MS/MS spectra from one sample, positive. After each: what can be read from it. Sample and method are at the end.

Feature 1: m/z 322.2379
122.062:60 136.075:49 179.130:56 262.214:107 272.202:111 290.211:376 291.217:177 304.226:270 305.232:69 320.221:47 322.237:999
C19H32NO3+; most likely C19H31NO3 as [M+H]+. No structure assigned. Elutes at 322 s.
Peak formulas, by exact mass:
- m/z 136.075 C8H10NO+ loss of C11H22O2
- m/z 179.130 C11H17NO+•
- m/z 290.211 C18H28NO2+ loss of CH4O
- m/z 304.226 C19H30NO2+ loss of H2O
- m/z 322.237 precursor

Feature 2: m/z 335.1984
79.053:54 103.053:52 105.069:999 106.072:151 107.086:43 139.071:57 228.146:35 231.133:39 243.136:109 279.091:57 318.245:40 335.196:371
C19H23N6+; most likely C19H22N6 as [M+H]+. No structure assigned. Elutes at 328 s.
Peak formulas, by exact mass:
- m/z 79.053 C6H7+
- m/z 103.053 C8H7+
- m/z 105.069 C8H9+
- m/z 107.086 C8H11+
- m/z 335.196 precursor
Structure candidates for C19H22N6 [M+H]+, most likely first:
- 2-N,4-N-bis(2-phenylethyl)-1,3,5-triazine-2,4,6-triamine, Nc1nc(NCCc2ccccc2)nc(NCCc2ccccc2)n1 0.05
- Cc1ccccc1CNc1nc(N)nc(NCc2ccccc2C)n1 (in silico) 0.05
- Cc1ccc(CNc2nc(N)nc(NCc3ccc(C)cc3)n2)cc1 (in silico) 0.03
- other 0.87

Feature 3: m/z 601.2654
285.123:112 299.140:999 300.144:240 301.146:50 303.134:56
The ion is C33H37N4O7+. Elutes at 339 s.
Peak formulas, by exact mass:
- m/z 285.123 C16H17N2O3+
- m/z 299.140 C20H17N3+•
- m/z 303.134 C16H19N2O4+

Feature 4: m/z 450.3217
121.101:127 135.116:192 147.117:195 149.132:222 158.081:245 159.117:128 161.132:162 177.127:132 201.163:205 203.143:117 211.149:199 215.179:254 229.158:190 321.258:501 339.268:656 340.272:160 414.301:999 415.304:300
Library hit: glycodeoxycholic acid; C26H43NO5; [M+H]+; C12(C)CCC(O)CC1CCC1C2CC(O)C2(C)C(C(C)CCC(=O)NCC(=O)O)CCC12. A positional isomer or stereoisomer could give the same spectrum. Elutes at 355 s.
Peak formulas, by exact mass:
- m/z 121.101 C9H13+
- m/z 135.116 C10H15+
- m/z 147.117 C11H15+
- m/z 149.132 C11H17+
- m/z 158.081 C7H12NO3+ from *C(C)CCC(=O)NCC(=O)O
- m/z 159.117 C12H15+
- m/z 161.132 C12H17+
- m/z 177.127 C12H17O+
- m/z 201.163 C15H21+
- m/z 203.143 C14H19O+
- m/z 215.179 C16H23+
- m/z 229.158 C16H21O+
- m/z 339.268 C24H35O+ loss of C2H9NO4
- m/z 414.301 C26H40NO3+ loss of 2 H2O

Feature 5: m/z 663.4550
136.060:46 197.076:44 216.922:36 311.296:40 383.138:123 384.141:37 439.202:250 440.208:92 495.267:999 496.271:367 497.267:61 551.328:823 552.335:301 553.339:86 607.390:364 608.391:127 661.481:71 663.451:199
[M+H]+ of Tris(2,4-di-tert-butylphenyl)phosphate (C42H63O4P); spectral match. CC(C)(C)c1ccc(OP(=O)(Oc2ccc(C(C)(C)C)cc2C(C)(C)C)Oc2ccc(C(C)(C)C)cc2C(C)(C)C)c(C(C)(C)C)c1. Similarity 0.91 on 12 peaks. Elutes at 714 s.
Peak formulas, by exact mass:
- m/z 383.138 C22H24O4P+
- m/z 439.202 C26H32O4P+
- m/z 551.328 C34H48O4P+ loss of C8H16
- m/z 552.335 C34H49O4P+•
- m/z 607.390 C38H56O4P+ loss of C4H8
- m/z 663.451 precursor

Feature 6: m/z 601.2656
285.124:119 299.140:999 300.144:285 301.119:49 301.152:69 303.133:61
The ion is C33H37N4O7+. Elutes at 338 s.
Peak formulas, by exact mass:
- m/z 285.124 C19H15N3+•
- m/z 299.140 C20H17N3+•
- m/z 303.133 C16H19N2O4+

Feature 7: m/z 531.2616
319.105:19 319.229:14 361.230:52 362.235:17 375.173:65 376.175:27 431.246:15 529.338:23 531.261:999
Formula C33H33F3N2O ([M+H]+), rings plus double bonds: 17. No structure assigned. Elutes at 496 s.
Peak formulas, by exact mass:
- m/z 319.105 C17H14F3N2O+
- m/z 361.230 C26H30F+ loss of C7H4F2N2O
- m/z 375.173 C28H23O+ loss of C5H11F3N2
- m/z 431.246 C31H31N2+ loss of C2H3F3O
- m/z 531.261 precursor

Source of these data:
Species: Homo sapiens
MS platform: maXis
Preparation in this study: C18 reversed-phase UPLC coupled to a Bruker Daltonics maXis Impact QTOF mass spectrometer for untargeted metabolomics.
Method: C18 RP-UPLC, Bruker maXis Impact
Title: ONR Fecal match - ONR Plasma match
